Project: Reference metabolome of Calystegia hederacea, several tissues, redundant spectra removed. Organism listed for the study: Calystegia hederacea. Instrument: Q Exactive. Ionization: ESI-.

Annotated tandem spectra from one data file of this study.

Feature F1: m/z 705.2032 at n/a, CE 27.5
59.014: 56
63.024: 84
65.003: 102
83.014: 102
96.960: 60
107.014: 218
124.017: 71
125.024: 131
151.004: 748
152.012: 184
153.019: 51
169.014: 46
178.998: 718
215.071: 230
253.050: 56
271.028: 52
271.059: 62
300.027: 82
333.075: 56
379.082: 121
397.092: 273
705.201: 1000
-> C33H37O17-; most likely C33H38O17 as [M-H]-. No structure assigned. (p = 0.91).
Peak formulas, by exact mass: 59.014 C2H3O2- | 63.024 C5H3- | 65.003 C4HO- | 83.014 C4H3O2- | 125.024 C6H5O3- | 152.012 C7H4O4-• | 153.019 C7H5O4- | 169.014 C7H5O5- | 215.071 C13H11O3- | 705.201 C33H37O17- precursor

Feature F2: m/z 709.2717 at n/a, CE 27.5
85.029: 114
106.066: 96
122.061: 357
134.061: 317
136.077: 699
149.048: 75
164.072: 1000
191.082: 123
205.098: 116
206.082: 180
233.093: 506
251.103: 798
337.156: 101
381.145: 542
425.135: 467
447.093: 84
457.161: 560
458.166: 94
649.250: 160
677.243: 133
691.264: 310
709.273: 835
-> The ion is best explained as C28H38FN10O11-.
Peak formulas, by exact mass: 85.029 C4H5O2- | 106.066 C7H8N- | 122.061 C7H8NO- | 134.061 C8H8NO- | 136.077 C8H10NO- | 649.250 C26H34FN10O9- | 691.264 C28H36FN10O10- | 709.273 C28H38FN10O11- precursor

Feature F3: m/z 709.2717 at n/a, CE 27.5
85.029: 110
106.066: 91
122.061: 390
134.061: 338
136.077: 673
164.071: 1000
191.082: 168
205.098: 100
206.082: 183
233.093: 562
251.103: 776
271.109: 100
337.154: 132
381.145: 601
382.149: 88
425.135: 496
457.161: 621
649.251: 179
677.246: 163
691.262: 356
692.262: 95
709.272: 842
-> Formula only (level 4): ion C37H35F2N8O5-; adduct uncertain.
Peak formulas, by exact mass: 85.029 C4H5O2- | 106.066 C7H8N- | 122.061 C7H8NO- | 134.061 C8H8NO- | 136.077 C8H10NO- | 649.251 C35H31F2N8O3- | 677.246 C36H31F2N8O4- | 691.262 C37H33F2N8O4- | 709.272 C37H35F2N8O5- precursor

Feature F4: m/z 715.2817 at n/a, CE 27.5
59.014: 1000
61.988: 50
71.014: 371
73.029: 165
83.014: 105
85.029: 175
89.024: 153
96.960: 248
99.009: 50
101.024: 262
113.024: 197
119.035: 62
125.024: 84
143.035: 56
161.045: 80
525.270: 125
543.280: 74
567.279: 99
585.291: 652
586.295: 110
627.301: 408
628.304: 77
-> Composition C33H47O17-; not identified further. (p = 0.94).
Peak formulas, by exact mass: 59.014 C2H3O2- | 71.014 C3H3O2- | 73.029 C3H5O2- | 83.014 C4H3O2- | 85.029 C4H5O2- | 89.024 C3H5O3- | 99.009 C4H3O3- | 101.024 C4H5O3- | 113.024 C5H5O3- | 119.035 C4H7O4- | 125.024 C6H5O3- | 143.035 C6H7O4- | 161.045 C6H9O5- | 525.270 C27H41O10- | 585.291 C29H45O12-

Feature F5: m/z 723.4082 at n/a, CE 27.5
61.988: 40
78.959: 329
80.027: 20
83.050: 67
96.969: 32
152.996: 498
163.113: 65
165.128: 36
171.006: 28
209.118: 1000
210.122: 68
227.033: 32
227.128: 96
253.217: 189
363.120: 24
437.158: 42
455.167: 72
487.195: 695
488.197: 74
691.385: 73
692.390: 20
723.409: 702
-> C35H64O13P-; most likely C35H65O13P as [M-H]-. No structure assigned. (p = 0.97).
Peak formulas, by exact mass: 78.959 O3P- | 83.050 C5H7O- | 152.996 C3H6O5P- | 163.113 C11H15O- | 209.118 C12H17O3- | 437.158 C18H30O10P- | 487.195 C19H36O12P- | 691.385 C34H60O12P- | 723.409 C35H64O13P- precursor

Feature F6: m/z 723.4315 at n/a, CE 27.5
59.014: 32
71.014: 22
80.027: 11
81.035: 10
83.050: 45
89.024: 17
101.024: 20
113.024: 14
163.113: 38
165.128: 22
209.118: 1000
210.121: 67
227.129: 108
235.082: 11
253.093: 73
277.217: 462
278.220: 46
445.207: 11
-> No annotation.

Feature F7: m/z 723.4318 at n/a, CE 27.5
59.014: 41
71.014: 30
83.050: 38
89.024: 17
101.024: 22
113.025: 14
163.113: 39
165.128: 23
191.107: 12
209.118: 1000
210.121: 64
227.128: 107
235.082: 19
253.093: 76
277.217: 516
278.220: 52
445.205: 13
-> No annotation.

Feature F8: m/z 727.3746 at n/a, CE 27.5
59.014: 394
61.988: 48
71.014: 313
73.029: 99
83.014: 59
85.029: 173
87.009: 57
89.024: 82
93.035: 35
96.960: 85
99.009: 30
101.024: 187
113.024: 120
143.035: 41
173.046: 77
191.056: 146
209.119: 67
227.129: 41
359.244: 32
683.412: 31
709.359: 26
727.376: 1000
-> Composition C33H59O17-; not identified further. (p = 0.92).
Peak formulas, by exact mass: 59.014 C2H3O2- | 71.014 C3H3O2- | 73.029 C3H5O2- | 83.014 C4H3O2- | 85.029 C4H5O2- | 87.009 C3H3O3- | 89.024 C3H5O3- | 93.035 C6H5O- | 99.009 C4H3O3- | 101.024 C4H5O3- | 113.024 C5H5O3- | 143.035 C6H7O4- | 173.046 C7H9O5- | 191.056 C7H11O6- | 209.119 C12H17O3- | 227.129 C12H19O4- | 359.244 C19H35O6- | 727.376 C33H59O17- precursor

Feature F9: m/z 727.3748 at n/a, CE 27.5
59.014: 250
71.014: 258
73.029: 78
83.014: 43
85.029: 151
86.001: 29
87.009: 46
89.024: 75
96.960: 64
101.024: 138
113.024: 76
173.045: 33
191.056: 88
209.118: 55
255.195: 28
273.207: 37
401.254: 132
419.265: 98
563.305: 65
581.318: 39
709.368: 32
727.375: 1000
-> C33H59O17-; most likely C33H60O17 as [M-H]-. No structure assigned. (p = 0.91).
Peak formulas, by exact mass: 59.014 C2H3O2- | 71.014 C3H3O2- | 73.029 C3H5O2- | 83.014 C4H3O2- | 85.029 C4H5O2- | 87.009 C3H3O3- | 89.024 C3H5O3- | 101.024 C4H5O3- | 113.024 C5H5O3- | 173.045 C7H9O5- | 191.056 C7H11O6- | 209.118 C12H17O3- | 273.207 C15H29O4- | 401.254 C21H37O7- | 419.265 C21H39O8- | 581.318 C27H49O13- | 709.368 C33H57O16- | 727.375 C33H59O17- precursor

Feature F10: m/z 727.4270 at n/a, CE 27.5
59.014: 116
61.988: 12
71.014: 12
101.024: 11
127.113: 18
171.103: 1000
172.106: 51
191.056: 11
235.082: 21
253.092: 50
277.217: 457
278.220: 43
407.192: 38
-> Unknown.

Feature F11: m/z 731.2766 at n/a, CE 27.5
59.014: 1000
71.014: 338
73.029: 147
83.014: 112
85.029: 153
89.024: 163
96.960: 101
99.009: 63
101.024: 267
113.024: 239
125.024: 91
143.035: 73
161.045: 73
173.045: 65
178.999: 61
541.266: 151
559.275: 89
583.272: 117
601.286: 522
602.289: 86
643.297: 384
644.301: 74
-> Composition C33H47O18-; not identified further. (p = 0.94).
Peak formulas, by exact mass: 59.014 C2H3O2- | 71.014 C3H3O2- | 73.029 C3H5O2- | 83.014 C4H3O2- | 85.029 C4H5O2- | 89.024 C3H5O3- | 99.009 C4H3O3- | 101.024 C4H5O3- | 113.024 C5H5O3- | 125.024 C6H5O3- | 143.035 C6H7O4- | 161.045 C6H9O5- | 173.045 C7H9O5- | 541.266 C27H41O11- | 643.297 C31H47O14-

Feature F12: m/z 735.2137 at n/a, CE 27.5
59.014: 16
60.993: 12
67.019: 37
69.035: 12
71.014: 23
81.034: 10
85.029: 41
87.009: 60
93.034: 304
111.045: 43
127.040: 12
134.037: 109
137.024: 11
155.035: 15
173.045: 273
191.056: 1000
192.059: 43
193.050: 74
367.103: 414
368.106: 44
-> Composition C34H39O18-; not identified further. (p = 1.00).
Peak formulas, by exact mass: 85.029 C4H5O2- | 87.009 C3H3O3- | 93.034 C6H5O- | 111.045 C6H7O2- | 134.037 C8H6O2-• | 173.045 C7H9O5- | 191.056 C7H11O6- | 193.050 C10H9O4-

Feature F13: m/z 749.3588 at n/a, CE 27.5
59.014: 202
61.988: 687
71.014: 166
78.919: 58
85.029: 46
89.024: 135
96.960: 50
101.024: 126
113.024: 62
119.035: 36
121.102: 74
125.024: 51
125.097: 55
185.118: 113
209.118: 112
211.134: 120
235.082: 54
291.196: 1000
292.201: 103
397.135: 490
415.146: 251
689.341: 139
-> Composition C35H57O17-; not identified further. (p = 0.90).
Peak formulas, by exact mass: 59.014 C2H3O2- | 71.014 C3H3O2- | 85.029 C4H5O2- | 89.024 C3H5O3- | 101.024 C4H5O3- | 113.024 C5H5O3- | 121.102 C9H13- | 125.024 C6H5O3- | 125.097 C8H13O- | 185.118 C10H17O3- | 209.118 C12H17O3- | 211.134 C12H19O3- | 291.196 C18H27O3- | 415.146 C15H27O13- | 689.341 C33H53O15-

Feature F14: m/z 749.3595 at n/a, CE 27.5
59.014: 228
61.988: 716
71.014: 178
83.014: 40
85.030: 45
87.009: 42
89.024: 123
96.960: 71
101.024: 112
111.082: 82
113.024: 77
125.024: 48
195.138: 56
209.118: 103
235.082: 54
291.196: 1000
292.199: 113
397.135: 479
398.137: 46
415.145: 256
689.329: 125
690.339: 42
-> Composition C35H57O17-; not identified further. (p = 0.90).
Peak formulas, by exact mass: 59.014 C2H3O2- | 71.014 C3H3O2- | 83.014 C4H3O2- | 85.030 C4H5O2- | 87.009 C3H3O3- | 89.024 C3H5O3- | 101.024 C4H5O3- | 111.082 C7H11O- | 113.024 C5H5O3- | 125.024 C6H5O3- | 209.118 C12H17O3- | 235.082 C9H15O7- | 291.196 C18H27O3-

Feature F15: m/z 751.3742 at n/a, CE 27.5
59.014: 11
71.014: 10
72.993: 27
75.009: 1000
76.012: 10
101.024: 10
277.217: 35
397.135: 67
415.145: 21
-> Unassigned.

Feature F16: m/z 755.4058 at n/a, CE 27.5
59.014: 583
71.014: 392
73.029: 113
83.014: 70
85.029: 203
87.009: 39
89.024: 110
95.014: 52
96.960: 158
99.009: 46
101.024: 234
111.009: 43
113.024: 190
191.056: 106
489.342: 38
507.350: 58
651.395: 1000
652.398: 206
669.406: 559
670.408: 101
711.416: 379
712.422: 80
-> C35H63O17-; most likely C35H64O17 as [M-H]-. No structure assigned. (p = 0.93).
Peak formulas, by exact mass: 59.014 C2H3O2- | 71.014 C3H3O2- | 73.029 C3H5O2- | 83.014 C4H3O2- | 85.029 C4H5O2- | 89.024 C3H5O3- | 95.014 C5H3O2- | 99.009 C4H3O3- | 101.024 C4H5O3- | 111.009 C5H3O3- | 113.024 C5H5O3- | 191.056 C7H11O6- | 651.395 C32H59O13-

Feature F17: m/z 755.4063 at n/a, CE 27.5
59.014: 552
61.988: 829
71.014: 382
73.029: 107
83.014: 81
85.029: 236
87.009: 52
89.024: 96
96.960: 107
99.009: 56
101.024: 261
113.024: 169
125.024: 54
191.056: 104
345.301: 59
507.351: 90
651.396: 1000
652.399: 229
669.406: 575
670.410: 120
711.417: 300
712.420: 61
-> Composition C35H63O17-; not identified further. (p = 0.93).
Peak formulas, by exact mass: 59.014 C2H3O2- | 71.014 C3H3O2- | 73.029 C3H5O2- | 83.014 C4H3O2- | 85.029 C4H5O2- | 87.009 C3H3O3- | 89.024 C3H5O3- | 99.009 C4H3O3- | 101.024 C4H5O3- | 113.024 C5H5O3- | 125.024 C6H5O3- | 191.056 C7H11O6- | 345.301 C20H41O4- | 651.396 C32H59O13- | 669.406 C32H61O14- | 711.417 C34H63O15-

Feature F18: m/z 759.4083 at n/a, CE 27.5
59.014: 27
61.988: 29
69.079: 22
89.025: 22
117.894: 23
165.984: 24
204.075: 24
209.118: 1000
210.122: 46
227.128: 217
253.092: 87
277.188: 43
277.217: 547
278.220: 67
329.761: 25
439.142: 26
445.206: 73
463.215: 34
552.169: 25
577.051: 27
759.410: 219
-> No annotation.

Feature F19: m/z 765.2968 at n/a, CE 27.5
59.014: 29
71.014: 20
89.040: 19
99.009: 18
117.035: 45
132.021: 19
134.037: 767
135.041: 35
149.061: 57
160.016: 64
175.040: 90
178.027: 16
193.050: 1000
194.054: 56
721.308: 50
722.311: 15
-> No annotation.

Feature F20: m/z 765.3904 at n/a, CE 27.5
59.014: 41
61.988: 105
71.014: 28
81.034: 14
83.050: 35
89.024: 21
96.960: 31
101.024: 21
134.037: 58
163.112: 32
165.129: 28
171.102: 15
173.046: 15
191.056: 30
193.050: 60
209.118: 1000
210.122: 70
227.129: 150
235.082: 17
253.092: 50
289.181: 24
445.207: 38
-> Not annotated.

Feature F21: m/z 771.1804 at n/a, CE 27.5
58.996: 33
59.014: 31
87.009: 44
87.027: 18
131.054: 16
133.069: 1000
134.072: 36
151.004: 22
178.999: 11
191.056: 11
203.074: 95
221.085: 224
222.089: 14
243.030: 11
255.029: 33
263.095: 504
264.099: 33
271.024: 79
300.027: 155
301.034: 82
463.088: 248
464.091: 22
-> No annotation.

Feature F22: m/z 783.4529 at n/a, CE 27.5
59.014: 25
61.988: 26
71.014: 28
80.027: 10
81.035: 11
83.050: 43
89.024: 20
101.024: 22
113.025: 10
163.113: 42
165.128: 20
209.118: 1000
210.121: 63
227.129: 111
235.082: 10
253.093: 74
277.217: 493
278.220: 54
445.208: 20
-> Unassigned.

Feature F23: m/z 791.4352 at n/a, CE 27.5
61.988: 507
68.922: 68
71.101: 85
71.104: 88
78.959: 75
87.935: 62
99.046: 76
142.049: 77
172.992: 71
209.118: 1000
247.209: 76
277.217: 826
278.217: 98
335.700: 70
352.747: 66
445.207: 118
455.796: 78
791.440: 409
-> Not annotated.

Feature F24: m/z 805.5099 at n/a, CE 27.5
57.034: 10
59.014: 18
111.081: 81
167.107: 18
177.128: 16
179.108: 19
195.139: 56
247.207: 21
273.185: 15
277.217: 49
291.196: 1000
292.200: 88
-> Unknown.

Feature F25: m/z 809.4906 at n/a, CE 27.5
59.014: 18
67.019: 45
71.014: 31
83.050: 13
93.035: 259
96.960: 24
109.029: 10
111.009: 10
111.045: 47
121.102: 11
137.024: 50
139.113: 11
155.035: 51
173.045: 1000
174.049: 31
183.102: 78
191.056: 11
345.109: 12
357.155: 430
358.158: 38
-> Not annotated.
